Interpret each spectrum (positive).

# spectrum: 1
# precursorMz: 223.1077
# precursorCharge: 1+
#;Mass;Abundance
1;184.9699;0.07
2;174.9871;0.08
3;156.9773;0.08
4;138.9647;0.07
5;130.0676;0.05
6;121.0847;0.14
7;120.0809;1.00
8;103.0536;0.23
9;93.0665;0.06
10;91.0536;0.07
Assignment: Likely formula C11H14N2O3 ([M+H]+, ion C11H15N2O3+). Likely class: Carboxylic acids and derivatives. (p = 0.91). RT 0.9 min.
Fragment ions: 91.0536 C7H7+; 93.0665 C2H9N2O2+; 103.0536 C8H7+; 120.0809 C8H10N+
Candidates for C11H14N2O3 [M+H]+, with the chance of each: 2-(methylcarbamoylamino)-3-phenylpropanoic acid, CNC(=O)NC(Cc1ccccc1)C(=O)O (6%); Glycyl-phenylalanine, NCC(=O)NC(Cc1ccccc1)C(=O)O (4%); other (90%)

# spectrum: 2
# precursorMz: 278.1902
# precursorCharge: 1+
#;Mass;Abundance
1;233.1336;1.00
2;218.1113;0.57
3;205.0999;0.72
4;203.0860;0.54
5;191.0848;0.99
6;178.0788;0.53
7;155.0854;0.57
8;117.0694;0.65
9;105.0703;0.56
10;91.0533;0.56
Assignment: Ion formula C20H24N+; adduct and structure open. (p = 1.00). RT 1.2 min.
Fragment ions: 91.0533 C7H7+; 105.0703 C8H9+; 117.0694 C9H9+; 155.0854 C12H11+; 191.0848 C15H11+ (C5H13N lost); 205.0999 C16H13+ (C4H11N lost); 233.1336 C18H17+ (C2H7N lost)

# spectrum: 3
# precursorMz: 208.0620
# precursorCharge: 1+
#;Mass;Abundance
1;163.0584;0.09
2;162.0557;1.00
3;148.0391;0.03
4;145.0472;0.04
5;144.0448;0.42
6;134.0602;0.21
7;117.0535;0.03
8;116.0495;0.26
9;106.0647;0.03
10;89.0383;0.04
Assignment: Likely formula C10H9NO4 ([M+H]+, ion C10H10NO4+). (p = 1.00). RT 1.5 min.
Fragment ions: 116.0495 C8H6N+ (C2H4O4 lost); 134.0602 C8H8NO+ (C2H2O3 lost); 144.0448 C9H6NO+ (CH2O2 + H2O lost); 162.0557 C9H8NO2+ (CH2O2 lost)
Candidates for C10H9NO4 [M+H]+, with the chance of each: 2-(7-hydroxy-2-oxo-1,3-dihydroindol-3-yl)acetic acid, O=C(O)CC1C(=O)Nc2c(O)cccc21 (14%); 2-(6-hydroxy-2-oxo-1,3-dihydroindol-3-yl)acetic acid, O=C(O)CC1C(=O)Nc2cc(O)ccc21 (5%); 2-(5-hydroxy-2-oxo-1,3-dihydroindol-3-yl)acetic acid, O=C(O)CC1C(=O)Nc2ccc(O)cc21 (in silico) (3%); other (78%)

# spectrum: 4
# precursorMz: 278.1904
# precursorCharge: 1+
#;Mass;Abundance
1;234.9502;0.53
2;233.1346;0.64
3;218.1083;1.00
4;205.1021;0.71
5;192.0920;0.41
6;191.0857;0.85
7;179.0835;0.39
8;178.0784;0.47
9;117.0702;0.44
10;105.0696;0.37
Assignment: Ion formula C20H24N+; adduct and structure open. (p = 1.00). RT 1.7 min.
Fragment ions: 105.0696 C8H9+; 117.0702 C9H9+; 191.0857 C15H11+ (C5H13N lost); 205.1021 C16H13+ (C4H11N lost); 233.1346 C18H17+ (C2H7N lost)

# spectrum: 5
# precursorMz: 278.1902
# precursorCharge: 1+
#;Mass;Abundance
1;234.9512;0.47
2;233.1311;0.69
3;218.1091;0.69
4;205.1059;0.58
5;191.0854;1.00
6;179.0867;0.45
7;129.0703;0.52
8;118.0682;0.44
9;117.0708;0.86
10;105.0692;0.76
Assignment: Ion formula C20H24N+; adduct and structure open. Likely class: Dibenzocycloheptenes. (p = 1.00). RT 2.3 min.
Fragment ions: 105.0692 C8H9+; 117.0708 C9H9+; 129.0703 C10H9+; 179.0867 C14H11+ (C6H13N lost); 191.0854 C15H11+ (C5H13N lost); 233.1311 C18H17+ (C2H7N lost)

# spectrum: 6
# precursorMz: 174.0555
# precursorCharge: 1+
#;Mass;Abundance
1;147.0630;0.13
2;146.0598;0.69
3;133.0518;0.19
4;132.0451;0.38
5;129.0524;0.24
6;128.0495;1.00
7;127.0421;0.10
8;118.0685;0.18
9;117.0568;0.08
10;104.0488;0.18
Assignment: Ion formula C10H8NO2+; adduct and structure open. (p = 1.00). RT 2.6 min.
Fragment ions: 104.0488 C7H6N+ (C3H2O2 lost); 128.0495 C9H6N+ (CH2O2 lost); 132.0451 C8H6NO+ (C2H2O lost); 146.0598 C9H8NO+ (CO lost)
Candidates for C10H9NO3 [M+H-H2O]+, with the chance of each: (2-oxo-2,3-dihydro-1H-indol-3-yl)acetic acid, O=C(O)CC1C(O)=Nc2ccccc21 (30%); other (70%)

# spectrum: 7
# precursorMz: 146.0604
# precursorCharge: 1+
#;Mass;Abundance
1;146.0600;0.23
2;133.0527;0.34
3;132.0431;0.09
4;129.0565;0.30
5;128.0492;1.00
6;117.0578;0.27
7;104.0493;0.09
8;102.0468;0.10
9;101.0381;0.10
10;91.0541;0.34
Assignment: Ion formula C9H8NO+; adduct and structure open. May be an in-source fragment. (p = 1.00). RT 2.6 min.
Fragment ions: 91.0541 C7H7+ (C2HNO lost); 101.0381 C8H5+ (CH3NO lost); 104.0493 C7H6N+ (C2H2O lost); 128.0492 C9H6N+ (H2O lost); 132.0431 C8H6NO+ (CH2 lost); 146.0600 C9H8NO+ precursor

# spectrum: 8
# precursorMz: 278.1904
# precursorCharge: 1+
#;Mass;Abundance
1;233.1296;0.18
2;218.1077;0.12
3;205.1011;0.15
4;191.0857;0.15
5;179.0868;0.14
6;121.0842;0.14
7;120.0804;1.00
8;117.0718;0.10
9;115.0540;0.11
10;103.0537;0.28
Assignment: Ion formula C20H24N+; adduct and structure open. (p = 1.00). RT 3.6 min.
Fragment ions: 103.0537 C8H7+; 115.0540 C9H7+; 120.0804 C8H10N+; 179.0868 C14H11+ (C6H13N lost); 191.0857 C15H11+ (C5H13N lost); 205.1011 C16H13+ (C4H11N lost)

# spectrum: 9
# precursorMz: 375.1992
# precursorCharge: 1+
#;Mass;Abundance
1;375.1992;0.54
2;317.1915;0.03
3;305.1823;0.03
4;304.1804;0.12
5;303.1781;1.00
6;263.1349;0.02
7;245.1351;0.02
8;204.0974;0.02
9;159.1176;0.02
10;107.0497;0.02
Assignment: Likely formula C16H32O8 ([M+Na]+, ion C16H32NaO8+). Likely class: Carboxylic acids and derivatives. (p = 0.91). RT 3.7 min.
Candidates for C16H32O8 [M+Na]+, with the chance of each: CCCOCCOCCOCCOCCOCCOCCC(=O)O (10%); CC(C)OCCOCCOCCOCCOCCOCCC(=O)O (8%); other (82%)

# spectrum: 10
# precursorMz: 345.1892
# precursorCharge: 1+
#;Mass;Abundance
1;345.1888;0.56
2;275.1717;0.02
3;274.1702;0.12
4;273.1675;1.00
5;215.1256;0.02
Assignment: Likely formula C15H30O7 ([M+Na]+, ion C15H30NaO7+). (p = 0.98). RT 3.8 min.
Candidates for C15H30O7 [M+Na]+, with the chance of each: CC(O)COC(C)COC(C)COC(C)COCCC(=O)O (22%); CC(O)COC(C)COC(C)COC(C)COC(C)C(=O)O (in silico) (12%); CCCCOCCOCCOCCOCCOCCC(=O)O (7%); other (59%)

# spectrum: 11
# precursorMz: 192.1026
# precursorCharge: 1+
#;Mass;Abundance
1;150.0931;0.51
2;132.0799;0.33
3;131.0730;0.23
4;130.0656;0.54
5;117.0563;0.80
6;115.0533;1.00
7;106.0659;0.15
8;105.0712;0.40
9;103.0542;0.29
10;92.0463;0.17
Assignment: Ion formula C11H14NO2+; adduct and structure open. (p = 0.98). RT 4.5 min.
Fragment ions: 103.0542 C8H7+ (C3H7NO2 lost); 105.0712 C8H9+ (C3H5NO2 lost); 106.0659 C7H8N+ (C4H6O2 lost); 115.0533 C9H7+ (C2H7NO2 lost); 130.0656 C9H8N+ (C2H6O2 lost); 132.0799 C9H10N+ (C2H4O2 lost)

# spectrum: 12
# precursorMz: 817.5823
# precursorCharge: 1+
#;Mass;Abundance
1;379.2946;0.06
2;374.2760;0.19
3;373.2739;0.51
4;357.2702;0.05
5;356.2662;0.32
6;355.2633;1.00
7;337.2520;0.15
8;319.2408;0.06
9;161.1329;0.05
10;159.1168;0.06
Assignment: Ion formula C48H81O10+; adduct and structure open. (p = 1.00). RT 4.9 min.
Fragment ions: 159.1168 C12H15+; 161.1329 C12H17+; 319.2408 C24H31+; 337.2520 C24H33O+; 355.2633 C24H35O2+; 373.2739 C24H37O3+
Candidates for C24H40O5 [2M+H]+, with the chance of each: cholic acid, CC(CCC(=O)O)C1CCC2C3C(O)CC4CC(O)CCC4(C)C3CC(O)C12C (30%); other (70%)

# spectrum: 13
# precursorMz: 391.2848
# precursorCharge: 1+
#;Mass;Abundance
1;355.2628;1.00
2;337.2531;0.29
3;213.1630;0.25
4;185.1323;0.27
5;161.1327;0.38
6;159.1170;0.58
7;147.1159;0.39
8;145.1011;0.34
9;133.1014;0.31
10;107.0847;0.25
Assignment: Ion formula C24H39O4+; adduct and structure open. May be an in-source fragment. (p = 1.00). RT 4.9 min.
Fragment ions: 107.0847 C8H11+; 133.1014 C10H13+; 145.1011 C11H13+; 147.1159 C11H15+; 159.1170 C12H15+; 161.1327 C12H17+; 185.1323 C14H17+; 213.1630 C16H21+; 337.2531 C24H33O+ (3 H2O lost); 355.2628 C24H35O2+ (2 H2O lost)

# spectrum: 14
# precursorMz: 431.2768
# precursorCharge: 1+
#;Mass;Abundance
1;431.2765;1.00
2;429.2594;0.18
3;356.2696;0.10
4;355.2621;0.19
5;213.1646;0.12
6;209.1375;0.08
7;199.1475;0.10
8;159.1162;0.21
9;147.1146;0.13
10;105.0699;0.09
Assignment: Muricholic acid, CC(CCC(=O)O)C1CCC2C3C(O)C(O)C4CC(O)CCC4(C)C3CCC12C or a close isomer (C24H40O5, [M+Na]+). (p = 0.92). RT 4.9 min.
Fragment ions: 105.0699 C8H9+; 159.1162 C12H15+; 209.1375 C9H21O5+; 213.1646 C16H21+; 431.2765 C24H40NaO5+ precursor
Candidates for C24H40O5 [M+Na]+, with the chance of each: Muricholic acid, CC(CCC(=O)O)C1CCC2C3C(O)C(O)C4CC(O)CCC4(C)C3CCC12C (20%); 3beta,5alpha,6beta-Trihydroxycholan-24-oic Acid, CC(CCC(=O)O)C1CCC2C3CC(O)C4(O)CC(O)CCC4(C)C3CCC12C (12%); 3alpha,11beta,12beta-Trihydroxy-5beta-cholan-24-oic Acid, CC(CCC(=O)O)C1CCC2C3CCC4CC(O)CCC4(C)C3C(O)C(O)C12C (12%); cholic acid, CC(CCC(=O)O)C1CCC2C3C(O)CC4CC(O)CCC4(C)C3CC(O)C12C (8%); 1,3,12-Trihydroxycholan-24-oic acid, CC(CCC(=O)O)C1CCC2C3CCC4CC(O)CC(O)C4(C)C3CC(O)C12C (7%); other (41%)

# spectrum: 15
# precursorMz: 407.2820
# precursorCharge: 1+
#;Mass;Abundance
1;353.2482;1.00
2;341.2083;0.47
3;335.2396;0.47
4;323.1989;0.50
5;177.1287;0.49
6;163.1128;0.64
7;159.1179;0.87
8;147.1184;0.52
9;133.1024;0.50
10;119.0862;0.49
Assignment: Ion formula probably C24H39O5+. (p = 0.80). RT 5.1 min.
Fragment ions: 119.0862 C9H11+; 133.1024 C10H13+; 159.1179 C12H15+; 163.1128 C11H15O+; 177.1287 C12H17O+; 323.1989 C22H27O2+ (C2H12O3 lost); 335.2396 C24H31O+ (H8O4 lost); 353.2482 C24H33O2+ (3 H2O lost)

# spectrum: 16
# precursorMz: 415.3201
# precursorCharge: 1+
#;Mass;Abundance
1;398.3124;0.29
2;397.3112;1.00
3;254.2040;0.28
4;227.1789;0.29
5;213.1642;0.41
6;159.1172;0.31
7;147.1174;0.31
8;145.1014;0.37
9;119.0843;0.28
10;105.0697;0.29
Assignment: Ion formula C27H43O3+; adduct and structure open. (p = 1.00). RT 5.3 min.
Fragment ions: 105.0697 C8H9+; 119.0843 C9H11+; 145.1014 C11H13+; 147.1174 C11H15+; 159.1172 C12H15+; 213.1642 C16H21+; 227.1789 C17H23+; 397.3112 C27H41O2+ (H2O lost)

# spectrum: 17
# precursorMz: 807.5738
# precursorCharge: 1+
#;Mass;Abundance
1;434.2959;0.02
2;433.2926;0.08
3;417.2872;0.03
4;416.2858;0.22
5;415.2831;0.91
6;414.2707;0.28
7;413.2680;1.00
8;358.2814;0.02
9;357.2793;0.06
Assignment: Ion formula C48H80NaO8+; adduct and structure open. (p = 1.00). RT 6.1 min.

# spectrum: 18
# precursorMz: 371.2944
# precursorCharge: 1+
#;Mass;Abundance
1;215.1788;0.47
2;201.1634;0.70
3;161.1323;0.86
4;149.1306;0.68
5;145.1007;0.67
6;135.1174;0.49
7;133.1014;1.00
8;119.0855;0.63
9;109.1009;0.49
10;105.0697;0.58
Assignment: Ion formula C25H39O2+; adduct and structure open. (p = 1.00). RT 6.3 min.
Fragment ions: 105.0697 C8H9+; 109.1009 C8H13+; 119.0855 C9H11+; 133.1014 C10H13+; 135.1174 C10H15+; 145.1007 C11H13+; 161.1323 C12H17+; 201.1634 C15H21+; 215.1788 C16H23+

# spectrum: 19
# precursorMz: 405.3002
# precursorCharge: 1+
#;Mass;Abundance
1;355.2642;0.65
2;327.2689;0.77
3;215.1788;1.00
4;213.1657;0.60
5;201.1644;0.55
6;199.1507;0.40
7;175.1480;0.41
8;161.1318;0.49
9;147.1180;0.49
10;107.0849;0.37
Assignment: Level 3: C25H40O4 | [M+H]+ | methyl (3alpha)-3-hydroxy-12-oxocholan-24-oate or isomer | COC(=O)CCC(C)C1CCC2C3CCC4CC(O)CCC4(C)C3CC(=O)C12C. RT 6.5 min.
Fragment ions: 107.0849 C8H11+; 147.1180 C11H15+; 161.1318 C12H17+; 175.1480 C13H19+; 201.1644 C15H21+; 213.1657 C16H21+; 215.1788 C16H23+; 327.2689 C23H35O+ (C2H6O3 lost); 355.2642 C24H35O2+ (CH6O2 lost)

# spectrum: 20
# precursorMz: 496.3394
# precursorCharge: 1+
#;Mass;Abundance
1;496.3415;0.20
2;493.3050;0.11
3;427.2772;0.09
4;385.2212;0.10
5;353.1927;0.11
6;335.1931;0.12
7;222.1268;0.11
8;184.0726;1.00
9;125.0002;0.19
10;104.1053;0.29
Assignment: Ion formula C24H51NO7P+; adduct and structure open. (p = 0.98). RT 6.6 min.
Fragment ions: 125.0002 C2H6O4P+; 184.0726 C5H15NO4P+; 496.3415 C24H51NO7P+ precursor

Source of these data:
Organism or sample type: Mus musculus
Instrument: maXis
This injection: time: d1 before treatment; method: C18 reverse phase, positive ESI LC-MS/MS; treatment stage: Pre-treatment; treatment: 2FL in drinking water; material: feces
Repository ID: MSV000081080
